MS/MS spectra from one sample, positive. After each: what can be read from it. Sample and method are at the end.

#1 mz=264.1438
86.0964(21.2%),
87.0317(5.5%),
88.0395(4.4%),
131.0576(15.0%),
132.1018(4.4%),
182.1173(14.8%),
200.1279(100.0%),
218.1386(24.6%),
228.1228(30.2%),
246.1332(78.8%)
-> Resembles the [M+H]+ spectrum of a known compound (CC(C)CC(NC(C=O)C(O)C(O)C(O)CO)C(=O)O, m/z 294.1547); the precursor differs by -CH2O. 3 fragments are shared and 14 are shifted. Likely C11H21NO6, observed as [M+H]+. The link is tentative. RT 31 s.
Annotated peaks: 86.0964: C5H12N+; 88.0395: C3H6NO2+; 132.1018: C6H14NO2+; 182.1173: C10H16NO2+; 200.1279: C10H18NO3+; 218.1386: C10H20NO4+; 228.1228: C11H18NO4+; 246.1332: C11H20NO5+

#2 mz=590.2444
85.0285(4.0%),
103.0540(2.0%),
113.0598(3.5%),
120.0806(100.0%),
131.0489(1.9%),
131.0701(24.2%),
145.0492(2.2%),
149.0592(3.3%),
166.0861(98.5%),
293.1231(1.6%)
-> The ion is C26H40NO14+. Likely class: Carboxylic acids and derivatives. Estimated probability 0.99. RT 34 s.
Annotated peaks: 85.0285: C4H5O2+; 120.0806: C8H10N+; 131.0701: C6H11O3+; 166.0861: C9H12NO2+

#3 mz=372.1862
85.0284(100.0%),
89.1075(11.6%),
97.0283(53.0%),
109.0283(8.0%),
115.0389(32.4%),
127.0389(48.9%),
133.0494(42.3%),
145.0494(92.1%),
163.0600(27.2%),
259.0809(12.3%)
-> C14H30NO10+; most likely C14H26O10 as [M+NH4]+. No structure assigned. Likely class: Organooxygen compounds. Estimated probability 0.94. RT 34 s.
Structure candidates for C14H26O10 [M+NH4]+, most likely first: CCCOC1OC(COC2OCC(O)C(O)C2O)C(O)C(O)C1O (0.17); CC(C)OC1OC(COC2OCC(O)C(O)C2O)C(O)C(O)C1O (0.04); CC(C)OC1OC(COC2OCC(O)(CO)C2O)C(O)C(O)C1O (0.03); other (0.76)
Annotated peaks: 85.0284: C4H5O2+; 97.0283: C5H5O2+; 109.0283: C6H5O2+; 115.0389: C5H7O3+; 127.0389: C6H7O3+; 133.0494: C5H9O4+; 145.0494: C6H9O4+; 163.0600: C6H11O5+; 259.0809: C11H15O7+

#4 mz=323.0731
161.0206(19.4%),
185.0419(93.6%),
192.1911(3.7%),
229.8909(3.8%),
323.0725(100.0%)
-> C13H16NaO8+; most likely C13H16O8 as [M+Na]+. No structure assigned. Estimated probability 0.99. RT 47 s.
Annotated peaks: 161.0206: C7H6NaO3+; 185.0419: C6H10NaO5+; 323.0725: precursor

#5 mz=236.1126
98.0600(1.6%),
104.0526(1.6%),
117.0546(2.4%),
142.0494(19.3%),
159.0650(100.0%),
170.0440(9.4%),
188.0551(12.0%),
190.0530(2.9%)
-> C9H14O6, seen as [M+NH4]+; assigned to triacetin, CC(=O)OCC(COC(C)=O)OC(C)=O. Likely class: Glycerolipids. Estimated probability 0.96. RT 59 s.
Structure candidates for C9H14O6 [M+NH4]+, most likely first: triacetin, CC(=O)OCC(COC(C)=O)OC(C)=O (0.96); other (0.04)
Annotated peaks: 159.0650: C7H11O4+; 170.0440: C7H8NO4+; 188.0551: C7H10NO5+

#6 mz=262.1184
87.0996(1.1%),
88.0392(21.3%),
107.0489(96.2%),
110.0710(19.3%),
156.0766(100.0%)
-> C13H16N3O3+; most likely C13H15N3O3 as [M+H]+. No structure assigned. Likely class: Carboxylic acids and derivatives. Estimated probability 0.99. RT 60 s.
Annotated peaks: 88.0392: C3H6NO2+; 107.0489: C7H7O+; 110.0710: C5H8N3+; 156.0766: C6H10N3O2+

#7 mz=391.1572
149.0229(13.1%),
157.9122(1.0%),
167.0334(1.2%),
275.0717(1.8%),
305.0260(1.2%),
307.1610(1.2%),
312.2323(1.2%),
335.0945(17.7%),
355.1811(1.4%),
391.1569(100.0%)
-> C15H28NaO10+; most likely C15H28O10 as [M+Na]+. No structure assigned. Another ion of the same compound would help confirm this. Estimated probability 0.92. RT 64 s.
Annotated peaks: 149.0229: C8H5O3+; 167.0334: C8H7O4+; 335.0945: C11H20NaO10+; 391.1569: precursor

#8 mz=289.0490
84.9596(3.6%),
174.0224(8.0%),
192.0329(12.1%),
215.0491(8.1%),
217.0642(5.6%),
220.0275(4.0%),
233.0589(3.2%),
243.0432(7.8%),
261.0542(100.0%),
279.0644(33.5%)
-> No annotation. RT 66 s.

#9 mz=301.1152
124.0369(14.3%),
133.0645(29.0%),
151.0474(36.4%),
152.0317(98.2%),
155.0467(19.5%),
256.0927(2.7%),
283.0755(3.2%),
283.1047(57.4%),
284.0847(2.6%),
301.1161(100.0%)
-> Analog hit: a known compound | COc1cc(CNC(CCC(N)=O)C(=O)O)cc(OC)c1O | [M+Na]+ | delta -34.0055 | -H2O2. 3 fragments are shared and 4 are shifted. Formula C14H18N2O4, [M+Na]+. Suggests H2O2 fewer. The link is tentative. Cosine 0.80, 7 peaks. RT 82 s.
Annotated peaks: 124.0369: C4H7NNaO2+; 133.0645: C9H9O+; 151.0474: C5H8N2NaO2+; 152.0317: C5H7NNaO3+; 155.0467: C9H8NaO+; 283.1047: C14H16N2NaO3+; 301.1161: precursor

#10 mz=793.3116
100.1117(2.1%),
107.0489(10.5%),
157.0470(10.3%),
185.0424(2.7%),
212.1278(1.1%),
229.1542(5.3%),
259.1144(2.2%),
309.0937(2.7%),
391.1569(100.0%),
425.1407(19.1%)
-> Not annotated. RT 91 s.

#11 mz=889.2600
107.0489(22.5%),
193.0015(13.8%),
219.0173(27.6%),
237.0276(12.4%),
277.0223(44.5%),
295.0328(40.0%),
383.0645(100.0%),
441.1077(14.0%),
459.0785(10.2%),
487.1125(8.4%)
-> Unknown. RT 94 s.

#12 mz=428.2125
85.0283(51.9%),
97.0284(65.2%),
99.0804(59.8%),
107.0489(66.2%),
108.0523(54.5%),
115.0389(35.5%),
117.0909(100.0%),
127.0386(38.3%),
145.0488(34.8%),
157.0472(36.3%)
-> The ion is C17H34NO11+. Estimated probability 0.99. RT 97 s.
Annotated peaks: 85.0283: C4H5O2+; 97.0284: C5H5O2+; 99.0804: C6H11O+; 107.0489: C7H7O+; 115.0389: C5H7O3+; 117.0909: C6H13O2+; 127.0386: C6H7O3+; 145.0488: C6H9O4+

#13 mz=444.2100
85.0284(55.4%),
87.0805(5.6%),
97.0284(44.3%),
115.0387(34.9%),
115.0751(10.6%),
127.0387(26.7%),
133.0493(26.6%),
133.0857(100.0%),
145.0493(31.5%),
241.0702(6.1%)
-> C17H34NO12+; most likely C17H30O12 as [M+NH4]+. No structure assigned. Likely class: Fatty Acyls. Estimated probability 0.99. RT 99 s.
Annotated peaks: 85.0284: C4H5O2+; 87.0805: C5H11O+; 97.0284: C5H5O2+; 115.0387: C5H7O3+; 115.0751: C6H11O2+; 127.0387: C6H7O3+; 133.0493: C5H9O4+; 133.0857: C6H13O3+; 145.0493: C6H9O4+; 241.0702: C11H13O6+

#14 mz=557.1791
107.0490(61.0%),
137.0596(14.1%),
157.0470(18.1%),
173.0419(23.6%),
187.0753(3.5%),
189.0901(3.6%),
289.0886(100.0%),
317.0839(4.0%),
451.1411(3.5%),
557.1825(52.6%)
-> Unassigned. RT 103 s.

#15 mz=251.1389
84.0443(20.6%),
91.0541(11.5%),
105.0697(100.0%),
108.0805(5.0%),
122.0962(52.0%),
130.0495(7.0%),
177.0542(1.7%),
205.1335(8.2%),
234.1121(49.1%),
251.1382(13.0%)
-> C13H19N2O3+; most likely C13H18N2O3 as [M+H]+. No structure assigned. Likely class: Carboxylic acids and derivatives. Estimated probability 0.99. RT 105 s.
Structure candidates for C13H18N2O3 [M+H]+, most likely first: 2-amino-5-oxo-5-(2-phenylethylamino)pentanoic acid, NC(CCC(=O)NCCc1ccccc1)C(=O)O (in silico) (0.23); other (0.77)
Annotated peaks: 84.0443: C4H6NO+; 91.0541: C7H7+; 105.0697: C8H9+; 108.0805: C7H10N+; 122.0962: C8H12N+; 130.0495: C5H8NO3+; 205.1335: C12H17N2O+; 234.1121: C13H16NO3+; 251.1382: precursor

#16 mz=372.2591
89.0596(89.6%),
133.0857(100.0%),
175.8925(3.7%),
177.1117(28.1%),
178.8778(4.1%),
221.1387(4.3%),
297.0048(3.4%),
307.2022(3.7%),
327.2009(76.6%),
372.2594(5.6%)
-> C16H38NO8+; most likely C16H34O8 as [M+NH4]+. No structure assigned. Likely class: Organooxygen compounds. Estimated probability 0.94. RT 106 s.
Structure candidates for C16H34O8 [M+NH4]+, most likely first: CCOCCOCCOCCOCCOCCOCCOCCO (0.20); other (0.80)
Annotated peaks: 89.0596: C4H9O2+; 133.0857: C6H13O3+; 177.1117: C8H17O4+; 327.2009: C14H31O8+; 372.2594: precursor

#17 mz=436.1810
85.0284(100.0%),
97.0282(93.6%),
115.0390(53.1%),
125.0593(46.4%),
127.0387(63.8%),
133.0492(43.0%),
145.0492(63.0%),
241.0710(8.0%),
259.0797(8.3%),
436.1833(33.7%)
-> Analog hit: Palatinose | OCC1OC(OCC2OC(O)(CO)C(O)C2O)C(O)C(O)C1O | [M+NH4]+ | delta +76.0313 | +C6H4. 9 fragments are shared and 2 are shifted. Formula C18H26O11, [M+NH4]+. The scaffold is a hypothesis. RT 107 s.
Annotated peaks: 85.0284: C4H5O2+; 97.0282: C5H5O2+; 115.0390: C5H7O3+; 127.0387: C6H7O3+; 145.0492: C6H9O4+; 436.1833: precursor

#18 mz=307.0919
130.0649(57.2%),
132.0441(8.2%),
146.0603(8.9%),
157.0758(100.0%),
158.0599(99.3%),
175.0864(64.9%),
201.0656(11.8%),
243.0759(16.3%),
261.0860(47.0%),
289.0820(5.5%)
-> C14H15N2O6+; most likely C14H14N2O6 as [M+H]+. No structure assigned. Estimated probability 0.98. RT 108 s.
Annotated peaks: 130.0649: C9H8N+; 132.0441: C8H6NO+; 146.0603: C9H8NO+; 157.0758: C10H9N2+; 158.0599: C10H8NO+; 175.0864: C10H11N2O+; 201.0656: C11H9N2O2+; 243.0759: C13H11N2O3+; 261.0860: C13H13N2O4+; 289.0820: C14H13N2O5+

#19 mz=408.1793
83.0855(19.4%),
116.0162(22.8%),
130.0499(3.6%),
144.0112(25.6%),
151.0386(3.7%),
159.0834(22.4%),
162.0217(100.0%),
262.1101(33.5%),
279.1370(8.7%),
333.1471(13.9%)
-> C16H30N3O7S+; most likely C16H29N3O7S as [M+H]+. No structure assigned. Likely class: Carboxylic acids and derivatives. Estimated probability 1.00. RT 110 s.
Structure candidates for C16H29N3O7S [M+H]+, most likely first: CCCC(CCO)SCC(NC(=O)CCC(N)C(=O)O)C(=O)NCC(=O)O (0.30); other (0.70)
Annotated peaks: 83.0855: C6H11+; 116.0162: C4H6NOS+; 144.0112: C5H6NO2S+; 159.0834: C8H15OS+; 162.0217: C5H8NO3S+; 262.1101: C11H20NO4S+; 279.1370: C11H23N2O4S+; 333.1471: C14H25N2O5S+

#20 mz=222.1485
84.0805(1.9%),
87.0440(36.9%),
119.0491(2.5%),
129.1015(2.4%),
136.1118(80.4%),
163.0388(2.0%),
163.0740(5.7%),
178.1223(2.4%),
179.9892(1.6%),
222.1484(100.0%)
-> The ion is C13H20NO2+. Estimated probability 0.99. RT 110 s.
Annotated peaks: 87.0440: C4H7O2+; 136.1118: C9H14N+; 222.1484: precursor

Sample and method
Sample origin: Cucumis melo
MS platform: Q Exactive
Preparation in this study: Radicles cut in three sections, extracted with 1 ml methanol, 2 h incubation, centrifuged. Q Exactive with Vanquish UHPLC, C18 Kinetex column, water/acetonitrile with 0.1% formic acid, positive mode data-dependent MS/MS.
Time: 5 days after seed treatment
Material: radicle section (root)
Treatment: Bacillus subtilis pks mutant
Root section: inicio
Extract: methanol
Dataset: Roots metabolome analysis bacteria
